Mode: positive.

{"Spectrum": 1, "PrecursorMz": 314.0924, "Z": "1+", "peak_list": [[136.0621, 100, "C5H6N5+ protonated adenine"], [97.0286, 61, "C5H5O2+"], [314.0890, 17, "precursor"], [164.0570, 9, "C6H6N5O+ (C5H10O3S lost)"], [296.0800, 7], [70.0655, 5, "C4H8N+"], [143.0165, 5, "C6H7O2S+ (C5H9N5O2 lost)"], [178.0726, 5, "C7H8N5O+ (C4H8O3S lost)"]]}
Assignment: 5'-Deoxy-5'-(methylsulfinyl)adenosine, C11H15N5O4S, [M+H]+, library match (level 2). SMILES CS(=O)CC1OC(n2cnc3c(N)ncnc32)C(O)C1O. Class: 5'-deoxyribonucleosides. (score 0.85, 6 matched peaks). Elutes at 2.3 min.

{"Spectrum": 2, "PrecursorMz": 389.2515, "Z": "1+", "peak_list": [[389.2515, 100, "precursor"], [173.1288, 46, "C8H17N2O2+"], [172.1084, 28, "C7H14N3O2+"], [72.0812, 22, "C4H10N+"], [129.1024, 20, "C6H13N2O+"], [130.0865, 15, "C6H12NO2+"], [70.0655, 14, "C4H8N+"], [101.0711, 12, "C4H9N2O+"], [345.2253, 10, "C14H29N6O4+ (C2H4O lost)"], [84.0811, 7, "C5H10N+"], [128.1072, 7, "C7H14NO+"], [201.1238, 6, "C9H17N2O3+ (C7H16N4O2 lost)"], [142.0978, 6, "C6H12N3O+"], [112.0871, 6, "C5H10N3+"], [74.0604, 6, "C3H8NO+"], [147.0767, 5, "C5H11N2O3+"], [84.0447, 5, "C4H6NO+"], [86.0967, 4, "C5H12N+"]]}
Assignment: C16H33N6O5+; most likely C16H32N6O5 as [M+H]+. No structure assigned. Class: Polypeptides. Estimated probability 0.99. Elutes at 2.3 min.
Possible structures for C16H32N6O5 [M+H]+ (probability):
- COC(=O)C(CCCN=C(N)N)NC(=O)C(NC(=O)C(N)C(C)O)C(C)C (in silico): 14%
- something else: 86%

{"Spectrum": 3, "PrecursorMz": 260.1971, "Z": "1+", "peak_list": [[84.0811, 100, "C5H10N+ (C7H16N2O3 lost)"], [86.0967, 69, "C5H12N+ (C7H14N2O3 lost)"], [147.1131, 61, "C6H15N2O2+ (C6H11NO lost)"], [129.1024, 56, "C6H13N2O+ (C6H13NO2 lost)"], [130.0865, 52, "C6H12NO2+ (C6H14N2O lost)"], [260.1971, 41, "precursor"], [144.1022, 20, "C7H14NO2+ (C5H12N2O lost)"], [72.0812, 18, "C4H10N+ (C8H16N2O3 lost)"], [161.1288, 17, "C7H17N2O2+ (C5H9NO lost)"], [242.1869, 6, "C12H24N3O2+ (H2O lost)"], [243.1707, 6, "C12H23N2O3+ (NH3 lost)"], [84.0446, 5, "C4H6NO+ (C8H20N2O2 lost)"]]}
Assignment: Composition C12H26N3O3+; not identified further. Class: Carboxylic acids and derivatives. Estimated probability 1.00. Elutes at 2.3 min.

{"Spectrum": 4, "PrecursorMz": 246.1344, "Z": "1+", "peak_list": [[200.1283, 100, "C10H18NO3+ (CH2O2 lost)"], [246.1338, 70, "precursor"], [228.1233, 54, "C11H18NO4+ (H2O lost)"], [86.0966, 33, "C5H12N+ (C6H8O5 lost)"], [131.0579, 29], [168.0658, 27, "C8H10NO3+ (C3H10O2 lost)"], [87.0317, 26], [182.1178, 25, "C10H16NO2+ (CH2O2 + H2O lost)"], [84.0810, 16, "C5H10N+ (C6H10O5 lost)"], [218.1391, 15, "C10H20NO4+ (CO lost)"], [94.0653, 13, "C6H8N+ (C5H12O5 lost)"], [84.0446, 12, "C4H6NO+ (C7H14O4 lost)"], [154.0865, 12, "C8H12NO2+ (C3H8O3 lost)"], [200.0919, 11, "C9H14NO4+ (C2H6O lost)"], [98.0966, 11, "C6H12N+ (C5H8O5 lost)"], [140.0708, 10, "C7H10NO2+ (C4H10O3 lost)"], [122.0601, 10, "C7H8NO+ (C4H12O4 lost)"], [99.0442, 9, "C5H7O2+ (C6H13NO3 lost)"]]}
Assignment: Composition C11H20NO5+; not identified further. Class: Carboxylic acids and derivatives. Estimated probability 1.00. Elutes at 2.4 min.

{"Spectrum": 5, "PrecursorMz": 324.0927, "Z": "1+", "peak_list": [[84.0446, 100, "C4H6NO+"], [226.0714, 86, "C10H12NO5+ (CH6O5 lost)"], [288.0714, 85, "C11H14NO8+ (2 H2O lost)"], [97.0286, 75, "C5H5O2+"], [208.0608, 72, "C10H10NO4+ (CH8O6 lost)"], [306.0818, 64, "C11H16NO9+ (H2O lost)"], [134.0602, 63], [162.0552, 48], [324.0926, 43, "precursor"], [180.0658, 41, "C9H10NO3+ (C2H8O7 lost)"], [260.0765, 37, "C10H14NO7+ (CH2O2 + H2O lost)"], [81.0337, 32], [130.0501, 31, "C5H8NO3+ (C6H10O7 lost)"], [224.0559, 29, "C10H10NO5+ (CH8O5 lost)"], [126.0552, 26, "C6H8NO2+ (C5H10O8 lost)"], [270.0610, 23, "C11H12NO7+ (3 H2O lost)"], [206.0452, 23, "C10H8NO4+ (CH10O6 lost)"], [278.0867, 19, "C10H16NO8+ (CH2O2 lost)"]]}
Assignment: Level 3: related to the [M+H]+ ion of a known compound, O=CC(NC(CCC(=O)O)C(=O)O)C(O)C(O)C(O)CO, with +O -H2 (+13.9793 Da). Formula C11H17NO10, [M+H]+. The link is tentative. Elutes at 2.4 min.

{"Spectrum": 6, "PrecursorMz": 161.1287, "Z": "1+", "peak_list": [[84.0810, 100, "C5H10N+ (C2H7NO2 lost)"], [144.1022, 29, "C7H14NO2+ (NH3 lost)"], [133.0845, 11], [116.0578, 7]]}
Assignment: Composition C7H17N2O2+; not identified further. Class: Carboxylic acids and derivatives. Estimated probability 1.00. Elutes at 2.5 min.

{"Spectrum": 7, "PrecursorMz": 128.0705, "Z": "1+", "peak_list": [[128.0707, 100, "precursor"], [82.0654, 94, "C5H8N+ (CH2O2 lost)"], [110.0602, 24, "C6H8NO+ (H2O lost)"], [100.0758, 18, "C5H10NO+ (CO lost)"], [100.0475, 7], [110.0319, 7], [80.0497, 6, "C5H6N+ (CH4O2 lost)"], [82.0371, 4]]}
Assignment: Composition C6H10NO2+; not identified further. Estimated probability 1.00. Elutes at 2.4 min.

{"Spectrum": 8, "PrecursorMz": 256.1293, "Z": "1+", "peak_list": [[155.0819, 100, "C7H11N2O2+ (C4H7NO2 lost)"], [114.0552, 36, "C5H8NO2+ (C6H10N2O2 lost)"], [256.1297, 26, "precursor"], [127.0505, 11, "C5H7N2O2+ (C6H11NO2 lost)"], [83.0607, 11, "C4H7N2+ (C7H11NO4 lost)"], [97.0763, 7, "C5H9N2+ (C6H9NO4 lost)"], [86.0603, 7, "C4H8NO+ (C7H10N2O3 lost)"], [127.0868, 7, "C6H11N2O+ (C5H7NO3 lost)"], [97.0286, 5, "C5H5O2+ (C6H13N3O2 lost)"]]}
Assignment: Composition C11H18N3O4+; not identified further. Class: Carboxylic acids and derivatives. Estimated probability 0.96. Elutes at 2.3 min.

{"Spectrum": 9, "PrecursorMz": 145.0497, "Z": "1+", "peak_list": [[99.0442, 100, "C5H7O2+ (CH2O2 lost)"], [71.0495, 25, "C4H7O+ (C2H2O3 lost)"], [127.0392, 21, "C6H7O3+ (H2O lost)"], [145.0499, 14, "precursor"], [81.0338, 9, "C5H5O+ (CH2O2 + H2O lost)"], [85.0287, 7, "C4H5O2+ (C2H4O2 lost)"]]}
Assignment: Composition C6H9O4+; not identified further. Estimated probability 1.00. Elutes at 2.4 min.

{"Spectrum": 10, "PrecursorMz": 186.0760, "Z": "1+", "peak_list": [[114.0551, 100, "C5H8NO2+ (C3H4O2 lost)"], [85.0286, 69, "C4H5O2+ (C4H7NO2 lost)"], [186.0764, 42, "precursor"], [84.0446, 29, "C4H6NO+ (C4H6O3 lost)"], [126.0551, 23, "C6H8NO2+ (C2H4O2 lost)"], [72.0811, 11, "C4H10N+ (C4H2O4 lost)"], [70.0655, 9, "C4H8N+ (C4H4O4 lost)"], [86.0966, 8, "C5H12N+ (C3O4 lost)"], [140.0707, 8, "C7H10NO2+ (CH2O2 lost)"], [140.1070, 6], [112.0758, 6, "C6H10NO+ (C2H2O3 lost)"], [127.0390, 5, "C6H7O3+ (C2H5NO lost)"], [144.0658, 5, "C6H10NO3+ (C2H2O lost)"], [172.1084, 5], [168.0656, 5, "C8H10NO3+ (H2O lost)"], [98.0602, 5, "C5H8NO+ (C3H4O3 lost)"], [168.1023, 5], [130.0865, 5, "C6H12NO2+ (C2O2 lost)"]]}
Assignment: Composition C8H12NO4+; not identified further. Estimated probability 1.00. Elutes at 2.5 min.

{"Spectrum": 11, "PrecursorMz": 274.2119, "Z": "1+", "peak_list": [[144.1022, 100, "C7H14NO2+ (C6H14N2O lost)"], [84.0811, 96, "C5H10N+ (C8H18N2O3 lost)"], [161.1289, 88, "C7H17N2O2+ (C6H11NO lost)"], [86.0967, 64, "C5H12N+ (C8H16N2O3 lost)"], [274.2129, 56, "precursor"], [129.1025, 44, "C6H13N2O+ (C7H15NO2 lost)"], [130.0501, 39, "C5H8NO3+ (C8H20N2 lost)"], [97.0286, 31, "C5H5O2+ (C8H23N3O lost)"], [113.0001, 21], [238.0715, 19], [84.0447, 17, "C4H6NO+ (C9H22N2O2 lost)"], [142.0503, 9, "C6H8NO3+ (C7H20N2 lost)"], [114.0552, 8, "C5H8NO2+ (C8H20N2O lost)"], [192.0660, 8], [109.0287, 8, "C6H5O2+ (C7H23N3O lost)"], [226.0717, 7], [256.0821, 7], [164.0712, 5]]}
Assignment: C13H28N3O3+; most likely C13H27N3O3 as [M+H]+. No structure assigned. Class: Carboxylic acids and derivatives. Estimated probability 0.99. Elutes at 2.2 min.

{"Spectrum": 12, "PrecursorMz": 127.0391, "Z": "1+", "peak_list": [[127.0392, 100, "precursor"], [109.0286, 44, "C6H5O2+ (H2O lost)"], [99.0442, 43, "C5H7O2+ (CO lost)"], [81.0338, 35, "C5H5O+ (CH2O2 lost)"], [71.0495, 20, "C4H7O+ (C2O2 lost)"], [85.0287, 5, "C4H5O2+ (C2H2O lost)"], [83.0131, 3, "C4H3O2+ (C2H4O lost)"], [97.0285, 2, "C5H5O2+ (CH2O lost)"], [83.0494, 2, "C5H7O+ (CO2 lost)"], [84.9924, 2, "C3HO3+ (C3H6 lost)"]]}
Assignment: Composition C6H7O3+; not identified further. Estimated probability 1.00. Elutes at 2.3 min.

{"Spectrum": 13, "PrecursorMz": 127.0391, "Z": "1+", "peak_list": [[127.0392, 100, "precursor"], [99.0442, 46, "C5H7O2+ (CO lost)"], [109.0286, 41, "C6H5O2+ (H2O lost)"], [81.0338, 32, "C5H5O+ (CH2O2 lost)"], [71.0495, 20, "C4H7O+ (C2O2 lost)"], [85.0287, 5, "C4H5O2+ (C2H2O lost)"], [97.0286, 3, "C5H5O2+ (CH2O lost)"], [84.9922, 2, "C3HO3+ (C3H6 lost)"], [83.0130, 2, "C4H3O2+ (C2H4O lost)"]]}
Assignment: Composition C6H7O3+; not identified further. Estimated probability 1.00. Elutes at 2.4 min.

{"Spectrum": 14, "PrecursorMz": 324.0932, "Z": "1+", "peak_list": [[84.0447, 100, "C4H6NO+"], [97.0286, 78, "C5H5O2+"], [226.0715, 75, "C10H12NO5+ (CH6O5 lost)"], [288.0715, 73, "C11H14NO8+ (2 H2O lost)"], [306.0816, 61, "C11H16NO9+ (H2O lost)"], [208.0610, 59, "C10H10NO4+ (CH8O6 lost)"], [134.0602, 58, "C8H8NO+ (C3H10O9 lost)"], [162.0553, 53, "C9H8NO2+ (C2H10O8 lost)"], [324.0930, 41, "precursor"], [260.0766, 36, "C10H14NO7+ (CH2O2 + H2O lost)"], [180.0658, 36, "C9H10NO3+ (C2H8O7 lost)"], [81.0338, 33, "C5H5O+"], [130.0500, 31, "C5H8NO3+ (C6H10O7 lost)"], [136.0759, 29, "C8H10NO+ (C3H8O9 lost)"], [224.0558, 26, "C10H10NO5+ (CH8O5 lost)"], [126.0551, 25, "C6H8NO2+ (C5H10O8 lost)"], [206.0453, 23, "C10H8NO4+ (CH10O6 lost)"], [270.0609, 22, "C11H12NO7+ (3 H2O lost)"]]}
Assignment: C11H18NO10+; most likely C11H17NO10 as [M+H]+. No structure assigned. Class: Carboxylic acids and derivatives. Estimated probability 0.98. Elutes at 2.3 min.
Possible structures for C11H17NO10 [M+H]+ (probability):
- O=C(O)CCC(NC(=O)C1OC(O)C(O)C(O)C1O)C(=O)O (in silico): 12%
- O=C(O)C(CCNC(=O)C1OC(O)C(O)C(O)C1O)C(=O)O: 6%
- something else: 82%

{"Spectrum": 15, "PrecursorMz": 119.0353, "Z": "1+", "peak_list": [[119.0354, 100, "precursor"], [92.0245, 17, "C4H2N3+ (HCN lost)"], [91.0543, 6], [73.0847, 1], [77.0137, 1, "C4HN2+ (CH2N2 lost)"]]}
Assignment: C5H3N4+; most likely C5H2N4 as [M+H]+. No structure assigned. Estimated probability 0.94. Elutes at 2.5 min.

{"Spectrum": 16, "PrecursorMz": 145.0497, "Z": "1+", "peak_list": [[99.0443, 100, "C5H7O2+ (CH2O2 lost)"], [71.0496, 29, "C4H7O+ (C2H2O3 lost)"], [127.0392, 19, "C6H7O3+ (H2O lost)"], [145.0499, 14, "precursor"], [81.0338, 10, "C5H5O+ (CH2O2 + H2O lost)"], [85.0287, 8, "C4H5O2+ (C2H4O2 lost)"]]}
Assignment: Composition C6H9O4+; not identified further. Estimated probability 1.00. Elutes at 2.3 min.

{"Spectrum": 17, "PrecursorMz": 351.1754, "Z": "1+", "peak_list": [[267.1342, 100, "C13H19N2O4+ (CH8O4 lost)"], [315.1549, 38, "C14H23N2O6+ (2 H2O lost)"], [86.0967, 34, "C5H12N+"], [164.1074, 28, "C10H14NO+ (C4H13NO7 lost)"], [84.0811, 26, "C5H10N+"], [193.0023, 23], [174.9918, 21], [297.1443, 20, "C14H21N2O5+ (3 H2O lost)"], [129.1024, 19, "C6H13N2O+"], [150.0916, 19, "C9H12NO+"], [154.0502, 16, "C7H8NO3+ (C7H19NO5 lost)"], [333.1660, 15, "C14H25N2O7+ (H2O lost)"], [230.1391, 15, "C11H20NO4+ (C3H7NO4 lost)"], [189.1238, 15, "C8H17N2O3+ (C6H10O5 lost)"], [96.0445, 14, "C5H6NO+"], [217.0025, 14], [72.0812, 12, "C4H10N+"], [212.1287, 8, "C11H18NO3+ (C3H9NO5 lost)"]]}
Assignment: C14H27N2O8+; most likely C14H26N2O8 as [M+H]+. No structure assigned. Class: Carboxylic acids and derivatives. Estimated probability 0.96. Elutes at 2.4 min.
Possible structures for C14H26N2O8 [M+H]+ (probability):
- CC(C)CC(NCC(=O)C(O)C(O)C(O)CO)C(=O)NCC(=O)O (in silico): 10%
- CC(C)CC(NC(C=O)C(O)C(O)C(O)CO)C(=O)NCC(=O)O (in silico): 3%
- something else: 87%

{"Spectrum": 18, "PrecursorMz": 351.1765, "Z": "1+", "peak_list": [[267.1342, 100, "C13H19N2O4+ (CH8O4 lost)"], [315.1550, 38, "C14H23N2O6+ (2 H2O lost)"], [84.0811, 33, "C5H10N+"], [150.0918, 31, "C9H12NO+"], [86.0966, 25, "C5H12N+"], [164.1075, 20, "C10H14NO+ (C4H13NO7 lost)"], [72.0812, 20, "C4H10N+"], [129.1026, 19, "C6H13N2O+"], [193.0025, 17], [297.1446, 17, "C14H21N2O5+ (3 H2O lost)"], [174.9919, 14], [189.1237, 14, "C8H17N2O3+ (C6H10O5 lost)"], [333.1657, 13, "C14H25N2O7+ (H2O lost)"], [216.1236, 12, "C10H18NO4+ (C4H9NO4 lost)"], [154.0503, 12, "C7H8NO3+ (C7H19NO5 lost)"], [168.0661, 11, "C8H10NO3+ (C6H17NO5 lost)"], [230.1391, 10, "C11H20NO4+ (C3H7NO4 lost)"], [96.0446, 10, "C5H6NO+"]]}
Assignment: C14H27N2O8+; most likely C14H26N2O8 as [M+H]+. No structure assigned. Estimated probability 0.92. Elutes at 2.3 min.
Possible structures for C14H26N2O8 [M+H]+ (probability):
- CC(=O)NC(CCCCNCC(=O)C(O)C(O)C(O)CO)C(=O)O (in silico): 12%
- CC(=O)NC(CCCCNCC1(O)OCC(O)C(O)C1O)C(=O)O: 5%
- something else: 83%

{"Spectrum": 19, "PrecursorMz": 274.2121, "Z": "1+", "peak_list": [[144.1022, 100, "C7H14NO2+ (C6H14N2O lost)"], [84.0811, 89, "C5H10N+ (C8H18N2O3 lost)"], [161.1288, 81, "C7H17N2O2+ (C6H11NO lost)"], [86.0967, 58, "C5H12N+ (C8H16N2O3 lost)"], [274.2128, 56, "precursor"], [129.1025, 43, "C6H13N2O+ (C7H15NO2 lost)"], [130.0502, 7, "C5H8NO3+ (C8H20N2 lost)"], [97.0286, 6], [256.2032, 4, "C13H26N3O2+ (H2O lost)"]]}
Assignment: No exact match. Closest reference: H-Lys-Leu-OH, CC(C)CC(NC(=O)C(N)CCCCN)C(=O)O ([M+H]+ 260.1969), shifted by +14.0157 (+CH2). Formula C13H27N3O3, [M+H]+. Most simply one more CH2 (methylated form or homolog), position undetermined. The scaffold is a hypothesis. Elutes at 2.4 min.

{"Spectrum": 20, "PrecursorMz": 164.0742, "Z": "1+", "peak_list": [[104.0530, 100, "C4H10NS+ (C2H4O2 lost)"], [147.0477, 40, "C6H11O2S+ (NH3 lost)"], [116.0709, 18, "C5H10NO2+ (CH4S lost)"], [87.0265, 16, "C4H7S+ (C2H7NO2 lost)"], [88.0395, 14, "C3H6NO2+ (C3H8S lost)"], [164.0723, 10]]}
Assignment: Composition C6H14NO2S+; not identified further. Class: Carboxylic acids and derivatives. Estimated probability 1.00. Elutes at 2.3 min.

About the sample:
Species: Solanum lycopersicum
Instrument: Q Exactive
This injection: material: Endocarp; extract: methanol-water (1:1); method: Scherzo column, positive ESI, Q Exactive
Study: Tomato Endophyte Positive Mode
